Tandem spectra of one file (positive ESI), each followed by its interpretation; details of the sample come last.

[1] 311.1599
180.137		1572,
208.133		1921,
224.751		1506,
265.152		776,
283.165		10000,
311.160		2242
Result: Composition C15H23N2O5+; not identified further. Observed at 151 s.
Peak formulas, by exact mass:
m/z 311.160 precursor
m/z 283.165 C14H23N2O4+
m/z 208.133 C12H18NO2+

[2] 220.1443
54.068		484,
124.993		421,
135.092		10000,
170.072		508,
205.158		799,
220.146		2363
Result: Likely formula C12H17N3O ([M+H]+, ion C12H18N3O+). Observed at 135 s.
Peak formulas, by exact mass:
m/z 220.146 precursor
m/z 135.092 C8H11N2+
Candidates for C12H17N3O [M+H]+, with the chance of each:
10% 1-[4-(4-aminophenyl)-1-piperazinyl]ethanone, CC(=O)N1CCN(c2ccc(N)cc2)CC1
90% other

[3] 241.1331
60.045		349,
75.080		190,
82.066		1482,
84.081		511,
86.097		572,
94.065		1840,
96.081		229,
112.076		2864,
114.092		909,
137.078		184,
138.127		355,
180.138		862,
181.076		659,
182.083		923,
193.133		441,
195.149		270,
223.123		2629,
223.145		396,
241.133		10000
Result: Likely formula C15H16N2O ([M+H]+, ion C15H17N2O+). Observed at 155 s.
Peak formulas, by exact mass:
m/z 241.133 precursor
m/z 223.123 C15H15N2+
m/z 182.083 C12H10N2+•
m/z 181.076 C12H9N2+
m/z 114.092 C6H12NO+
m/z 112.076 C6H10NO+
m/z 96.081 C6H10N+
m/z 94.065 C6H8N+
m/z 86.097 C5H12N+
m/z 84.081 C5H10N+
m/z 82.066 C5H8N+
m/z 75.080 C4H11O+
m/z 60.045 C2H6NO+
Candidates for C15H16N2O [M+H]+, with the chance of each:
22% 4-(9H-pyrido[3,4-b]indol-1-yl)butan-1-ol, OCCCCc1nccc2c1[nH]c1ccccc12
3% CC(O)CCc1nccc2c1[nH]c1ccccc12 (in silico)
3% 2-methyl-3-(9H-pyrido[3,4-b]indol-1-yl)propan-1-ol, CC(CO)Cc1nccc2c1[nH]c1ccccc12
72% other

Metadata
Species: Escherichia coli
Instrument: Q Exactive HF
Preparation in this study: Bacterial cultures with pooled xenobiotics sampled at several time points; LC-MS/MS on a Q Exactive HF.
Method: Q Exactive HF
Time: time point 1
Data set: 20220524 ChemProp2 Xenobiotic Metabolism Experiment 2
